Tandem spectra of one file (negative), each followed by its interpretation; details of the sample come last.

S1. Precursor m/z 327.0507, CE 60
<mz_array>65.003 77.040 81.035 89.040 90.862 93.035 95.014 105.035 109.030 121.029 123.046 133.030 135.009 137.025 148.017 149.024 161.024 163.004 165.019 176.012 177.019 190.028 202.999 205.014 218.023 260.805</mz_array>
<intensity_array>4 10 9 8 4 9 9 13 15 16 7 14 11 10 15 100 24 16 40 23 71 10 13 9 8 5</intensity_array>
<ion>"C4HO-" "C6H5-" "C5H5O-" "C7H5-" "" "C6H5O-" "C5H3O2-" "C7H5O-" "C6H5O2-" "C7H5O2-" "" "C8H5O2-" "" "C7H5O3-" "" "C8H5O3-" "C9H5O3-" "" "C8H5O4-" "" "C9H5O4-" "C10H6O4-•" "" "" "" ""</ion>
ID: Composition C17H11O7-; not identified further. Estimated probability 1.00. It comes off at 3.5 min.

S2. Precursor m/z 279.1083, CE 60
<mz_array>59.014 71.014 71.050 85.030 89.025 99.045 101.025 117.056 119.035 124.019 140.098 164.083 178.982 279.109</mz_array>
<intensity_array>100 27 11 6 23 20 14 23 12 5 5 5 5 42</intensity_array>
<ion>"C2H3O2-" "C3H3O2-" "C4H7O-" "C4H5O2-" "C3H5O3-" "C5H7O2-" "C4H5O3-" "C5H9O3-" "C4H7O4-" "" "" "" "" "C11H19O8- (precursor)"</ion>
ID: C11H19O8-; most likely C11H20O8 as [M-H]-. No structure assigned. Estimated probability 0.96. It comes off at 3.5 min.

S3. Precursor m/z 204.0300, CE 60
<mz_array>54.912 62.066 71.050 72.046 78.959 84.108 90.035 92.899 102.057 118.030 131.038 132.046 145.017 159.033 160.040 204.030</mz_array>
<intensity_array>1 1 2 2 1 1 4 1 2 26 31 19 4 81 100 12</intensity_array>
<ion>"" "" "" "" "" "" "" "" "" "C7H4NO- (C3H2O3 lost)" "C8H5NO-•" "C8H6NO- (C2O3 lost)" "" "C9H5NO2-•" "C9H6NO2- (CO2 lost)" "C10H6NO4- (precursor)"</ion>
ID: C10H6NO4-; most likely C10H7NO4 as [M-H]-. No structure assigned. Estimated probability 0.94. It comes off at 3.5 min.

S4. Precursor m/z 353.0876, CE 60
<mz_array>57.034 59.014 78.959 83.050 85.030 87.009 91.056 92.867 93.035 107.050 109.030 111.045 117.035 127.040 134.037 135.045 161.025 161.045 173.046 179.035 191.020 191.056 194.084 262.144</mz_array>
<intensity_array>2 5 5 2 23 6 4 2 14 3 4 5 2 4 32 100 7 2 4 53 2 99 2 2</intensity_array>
<ion>"" "C2H3O2- acetate or sugar cross-ring ion" "" "C5H7O-" "C4H5O2-" "C3H3O3-" "C7H7-" "" "C6H5O-" "C7H7O-" "C6H5O2- (*c1ccc(O)c(O)c1)" "C6H7O2-" "C8H5O-" "C6H7O3-" "C8H6O2-•" "C8H7O2- (*C=Cc1ccc(O)c(O)c1)" "C9H5O3- (*C(=O)C=Cc1ccc(O)c(O)c1)" "" "C7H9O5- (*C1CC(O)(C(=O)O)CC(O)C1O)" "C9H7O4- caffeate" "" "C7H11O6- quinate" "" ""</ion>
ID: Putatively Chlorogenic Acid (C16H18O9, [M-H]-): c1(C=CC(=O)OC2CC(O)(C(=O)O)CC(O)C2O)ccc(O)c(O)c1. Belongs to Organic oxygen compounds / Organooxygen compounds. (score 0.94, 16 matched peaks). It comes off at 3.6 min.

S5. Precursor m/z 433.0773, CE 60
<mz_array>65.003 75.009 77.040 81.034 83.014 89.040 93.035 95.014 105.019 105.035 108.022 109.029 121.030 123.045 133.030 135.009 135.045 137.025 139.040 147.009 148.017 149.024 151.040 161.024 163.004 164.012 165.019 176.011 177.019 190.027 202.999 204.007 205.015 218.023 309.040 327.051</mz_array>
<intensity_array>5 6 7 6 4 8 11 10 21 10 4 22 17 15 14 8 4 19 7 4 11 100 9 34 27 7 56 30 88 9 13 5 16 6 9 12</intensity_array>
<ion>"C4HO-" "C2H3O3-" "C6H5-" "C5H5O-" "C4H3O2-" "C7H5-" "C6H5O-" "C5H3O2-" "C3H5O4-" "C7H5O-" "" "C6H5O2-" "C7H5O2-" "C7H7O2-" "C8H5O2-" "" "C8H7O2-" "C7H5O3-" "C7H7O3-" "" "" "C8H5O3-" "C8H7O3-" "C9H5O3-" "" "" "C8H5O4-" "" "C9H5O4-" "" "" "" "" "" "C17H9O6-" "C17H11O7-"</ion>
ID: C20H17O11-; most likely C20H18O11 as [M-H]-. No structure assigned. Estimated probability 0.94. It comes off at 3.6 min.

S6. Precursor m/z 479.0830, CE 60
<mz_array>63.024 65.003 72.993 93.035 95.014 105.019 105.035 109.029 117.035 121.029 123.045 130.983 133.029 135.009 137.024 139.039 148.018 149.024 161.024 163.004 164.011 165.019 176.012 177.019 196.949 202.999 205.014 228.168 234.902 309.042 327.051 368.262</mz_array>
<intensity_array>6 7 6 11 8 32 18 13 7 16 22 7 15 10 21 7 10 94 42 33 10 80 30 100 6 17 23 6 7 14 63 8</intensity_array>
<ion>"C5H3-" "C4HO-" "C2HO3-" "C6H5O-" "C5H3O2-" "C3H5O4-" "C7H5O-" "C6H5O2-" "C8H5O-" "C7H5O2-" "C7H7O2-" "" "C8H5O2-" "" "C7H5O3-" "" "" "C8H5O3-" "C9H5O3-" "" "" "C8H5O4-" "" "C9H5O4-" "" "" "" "" "" "" "C17H11O7-" ""</ion>
ID: Ion formula probably C21H19O13-. Estimated probability 0.82. It comes off at 3.6 min.

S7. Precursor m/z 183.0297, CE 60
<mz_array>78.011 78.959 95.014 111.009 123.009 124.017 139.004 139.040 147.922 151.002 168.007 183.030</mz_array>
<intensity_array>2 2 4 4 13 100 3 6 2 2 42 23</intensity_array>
<ion>"" "" "" "" "" "C6H4O3-•" "" "C7H7O3- (CO2 lost)" "" "" "C7H4O5-•" "C8H7O5- (precursor)"</ion>
ID: Composition C8H7O5-; not identified further. Class: Benzene and substituted derivatives. Estimated probability 1.00. It comes off at 3.6 min.

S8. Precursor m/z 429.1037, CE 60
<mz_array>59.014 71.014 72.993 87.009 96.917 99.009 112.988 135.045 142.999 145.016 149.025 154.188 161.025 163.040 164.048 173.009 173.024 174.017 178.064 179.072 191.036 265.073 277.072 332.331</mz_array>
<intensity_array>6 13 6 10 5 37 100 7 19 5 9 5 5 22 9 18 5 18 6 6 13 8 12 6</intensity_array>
<ion>"C2H3O2-" "C3H3O2-" "C2HO3-" "C3H3O3-" "" "C4H3O3-" "C4HO4-" "C8H7O2-" "C5H3O5-" "" "C8H5O3-" "" "C9H5O3-" "C9H7O3-" "" "C6H5O6-" "" "C6H6O6-•" "" "C10H11O3-" "C10H7O4-" "C13H13O6-" "C14H13O6-" ""</ion>
ID: Composition C18H21O12-; not identified further. Estimated probability 0.96. It comes off at 3.7 min.

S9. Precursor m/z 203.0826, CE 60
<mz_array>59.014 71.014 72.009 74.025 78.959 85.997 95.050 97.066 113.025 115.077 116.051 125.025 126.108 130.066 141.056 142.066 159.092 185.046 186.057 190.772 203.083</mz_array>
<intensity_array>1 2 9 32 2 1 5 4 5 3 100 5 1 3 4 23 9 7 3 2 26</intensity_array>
<ion>"" "" "C2H2NO2-" "C2H4NO2- glycinate" "" "" "" "" "" "" "C8H6N- (*c1c[nH]c2ccccc12)" "" "" "C9H8N- (*Cc1c[nH]c2ccccc12)" "" "C10H8N- (CH3NO2 lost)" "C10H11N2- (CO2 lost)" "" "C11H8NO2- (NH3 lost)" "" "C11H11N2O2- (precursor)"</ion>
ID: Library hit: Tryptophan; C11H12N2O2; [M-H]-; NC(Cc1c[nH]c2ccccc12)C(=O)O. Compound class: Organoheterocyclic compounds > Indoles and derivatives. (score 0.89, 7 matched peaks). It comes off at 3.7 min.

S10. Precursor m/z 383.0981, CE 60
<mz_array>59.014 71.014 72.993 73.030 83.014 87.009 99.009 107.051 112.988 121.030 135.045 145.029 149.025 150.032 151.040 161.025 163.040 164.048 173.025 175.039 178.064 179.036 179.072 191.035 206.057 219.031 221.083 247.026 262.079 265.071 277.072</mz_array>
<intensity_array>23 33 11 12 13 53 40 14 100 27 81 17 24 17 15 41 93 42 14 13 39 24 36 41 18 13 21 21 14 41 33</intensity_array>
<ion>"C2H3O2-" "C3H3O2-" "C2HO3-" "C3H5O2-" "C4H3O2-" "C3H3O3-" "C4H3O3-" "C7H7O-" "C4HO4-" "C7H5O2-" "C8H7O2-" "C9H5O2-" "C8H5O3-" "C8H6O3-•" "C8H7O3-" "C9H5O3-" "C9H7O3-" "C9H8O3-•" "" "C10H7O3-" "C10H10O3-•" "C9H7O4-" "C10H11O3-" "C10H7O4-" "" "C11H7O5-" "C12H13O4-" "" "" "C13H13O6-" "C14H13O6-"</ion>
ID: C17H19O10-; most likely C17H20O10 as [M-H]-. No structure assigned. Estimated probability 0.82. It comes off at 3.7 min.
Structure candidates for C17H20O10 [M-H]-, most likely first: COc1cc(C=CC(=O)C(=O)C(O)C(O)C(O)C(=O)CO)cc(OC)c1O (in silico) 0.09; 6-O-sinapoyl-glucono-1,5-lactone, COc1cc(C=CC(=O)OCC2OC(=O)C(O)C(O)C2O)cc(OC)c1O 0.04; something else 0.87

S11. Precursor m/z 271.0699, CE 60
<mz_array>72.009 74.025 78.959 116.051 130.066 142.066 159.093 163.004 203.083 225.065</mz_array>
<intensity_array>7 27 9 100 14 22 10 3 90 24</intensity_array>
<ion>"C2H2NO2-" "C2H4NO2-" "" "C8H6N-" "C9H8N-" "C10H8N-" "C10H11N2-" "" "C11H11N2O2- (CHNaO2 lost)" "C11H10N2NaO2- (CH2O2 lost)"</ion>
ID: Composition C12H12N2NaO4-; not identified further. Class: Indoles and derivatives. This ion alone may not settle the call. Estimated probability 0.93. It comes off at 3.7 min.

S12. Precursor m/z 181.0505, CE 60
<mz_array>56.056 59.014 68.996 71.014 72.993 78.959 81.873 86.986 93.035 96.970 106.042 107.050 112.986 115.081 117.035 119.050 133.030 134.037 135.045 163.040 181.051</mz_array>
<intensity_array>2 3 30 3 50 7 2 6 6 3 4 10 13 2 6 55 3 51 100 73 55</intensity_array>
<ion>"" "" "" "" "C2HO3-" "" "" "" "C6H5O- (C3H4O3 lost)" "" "" "C7H7O- (C2H2O3 lost)" "" "" "C8H5O- (CH2O2 + H2O lost)" "C8H7O- (CH2O3 lost)" "C8H5O2- (CH4O2 lost)" "C8H6O2-•" "C8H7O2- (CH2O2 lost)" "C9H7O3- (H2O lost)" "C9H9O4- (precursor)"</ion>
ID: Hydroxyphenyllactic acid, C9H10O4, [M-H]-, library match (level 2). SMILES C(c1ccc(O)cc1)C(O)C(=O)O The spectrum does not separate it from 4-Hydroxyphenyllactic acid (CC(O)(C(=O)O)c1ccc(O)cc1). Belongs to Phenylpropanoids and polyketides > Phenylpropanoic acids. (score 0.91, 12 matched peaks). It comes off at 3.7 min.

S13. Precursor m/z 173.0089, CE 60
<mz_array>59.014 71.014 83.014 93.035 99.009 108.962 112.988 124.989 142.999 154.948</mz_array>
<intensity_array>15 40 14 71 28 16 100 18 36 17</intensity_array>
<ion>"C2H3O2-" "C3H3O2-" "C4H3O2- (C2H2O4 lost)" "" "C4H3O3- (C2H2O3 lost)" "" "C4HO4- (C2H4O2 lost)" "" "C5H3O5- (CH2O lost)" ""</ion>
ID: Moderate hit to Dehydroascorbic acid, O=C1OC(C(O)CO)C(=O)C1=O; C6H6O6 as [M-H]-. The formula is firmer than the structure. (Organoheterocyclic compounds / Lactones). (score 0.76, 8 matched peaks) Possibly an in-source product of S8. It comes off at 3.8 min.

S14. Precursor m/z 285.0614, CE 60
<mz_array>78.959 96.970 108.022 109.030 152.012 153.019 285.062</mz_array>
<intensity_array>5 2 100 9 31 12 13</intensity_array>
<ion>"" "" "C6H4O2-•" "C6H5O2-" "C7H4O4-•" "C7H5O4-" "C12H13O8- (precursor)"</ion>
ID: Composition C12H13O8-; not identified further. Class: Organooxygen compounds. Estimated probability 1.00. It comes off at 3.8 min.

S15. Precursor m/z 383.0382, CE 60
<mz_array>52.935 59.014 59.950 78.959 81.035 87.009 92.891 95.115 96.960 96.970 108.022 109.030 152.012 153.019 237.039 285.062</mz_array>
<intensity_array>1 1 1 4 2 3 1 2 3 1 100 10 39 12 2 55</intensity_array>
<ion>"" "" "" "O3P-" "" "" "" "" "" "" "C6H4O2-•" "C6H5O2-" "C7H4O4-•" "C7H5O4-" "" "C12H13O8- (H3PO4 lost)"</ion>
ID: Ion C12H16O12P-; neutral C12H17O12P, RDBE 5; structure open. It comes off at 3.8 min.

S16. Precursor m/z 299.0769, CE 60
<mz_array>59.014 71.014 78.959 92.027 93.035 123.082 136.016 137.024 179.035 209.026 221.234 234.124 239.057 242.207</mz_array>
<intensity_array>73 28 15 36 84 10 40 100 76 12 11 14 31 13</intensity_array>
<ion>"C2H3O2-" "C3H3O2-" "" "C6H4O-•" "C6H5O-" "C8H11O-" "C7H4O3-•" "C7H5O3-" "C9H7O4-" "" "" "" "C11H11O6- (C2H4O2 lost)" ""</ion>
ID: Composition C13H15O8-; not identified further. Estimated probability 1.00. It comes off at 3.8 min.

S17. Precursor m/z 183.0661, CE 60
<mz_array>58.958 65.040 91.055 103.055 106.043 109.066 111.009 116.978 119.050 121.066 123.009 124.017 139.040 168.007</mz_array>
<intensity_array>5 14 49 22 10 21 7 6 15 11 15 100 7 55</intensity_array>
<ion>"" "C5H5-" "C7H7- (C2H4O4 lost)" "C8H7- (CH4O4 lost)" "C7H6O-•" "C7H9O- (C2H2O3 lost)" "C5H3O3- (C4H8O lost)" "" "C8H7O- (CH2O2 + H2O lost)" "C8H9O- (CH2O3 lost)" "" "C6H4O3-•" "C7H7O3- (C2H4O lost)" ""</ion>
ID: C9H11O4-; most likely C9H12O4 as [M-H]-. No structure assigned. Estimated probability 0.90. It comes off at 3.9 min.

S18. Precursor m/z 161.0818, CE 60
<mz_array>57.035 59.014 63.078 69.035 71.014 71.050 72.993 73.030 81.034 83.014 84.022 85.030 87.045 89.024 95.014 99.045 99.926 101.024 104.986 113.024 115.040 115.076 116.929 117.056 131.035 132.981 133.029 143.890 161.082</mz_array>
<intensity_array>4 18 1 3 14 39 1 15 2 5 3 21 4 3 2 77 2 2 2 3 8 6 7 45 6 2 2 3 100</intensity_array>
<ion>"C3H5O-" "C2H3O2-" "" "C4H5O- (C3H8O3 lost)" "C3H3O2- (C4H10O2 lost)" "C4H7O- (C3H6O3 lost)" "" "C3H5O2- (C4H8O2 lost)" "" "C4H3O2- (C3H10O2 lost)" "" "C4H5O2- (C3H8O2 lost)" "C4H7O2- (C3H6O2 lost)" "C3H5O3- (C4H8O lost)" "" "C5H7O2- (C2H6O2 lost)" "" "" "" "" "C5H7O3- (C2H6O lost)" "C6H11O2- (CH2O2 lost)" "" "C5H9O3- (C2H4O lost)" "C5H7O4- (C2H6 lost)" "" "" "" "C7H13O4- (precursor)"</ion>
ID: Composition C7H13O4-; not identified further. Estimated probability 1.00. It comes off at 3.9 min.

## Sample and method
Organism or sample type: Quercus ilex
Instrument: Thermo Q Exactive Orbitrap
Study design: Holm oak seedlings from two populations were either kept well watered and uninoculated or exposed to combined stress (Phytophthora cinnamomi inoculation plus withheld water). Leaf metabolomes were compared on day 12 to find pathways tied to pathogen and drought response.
Sample: method: negative mode; material: leaf; time: day 12; treatment: combined stress (P. cinnamomi inoculation plus drought); chromatography: Reversed phase; ACQUITY UPLC BEH C18 (100 x 2.1mm,1.7um)
Data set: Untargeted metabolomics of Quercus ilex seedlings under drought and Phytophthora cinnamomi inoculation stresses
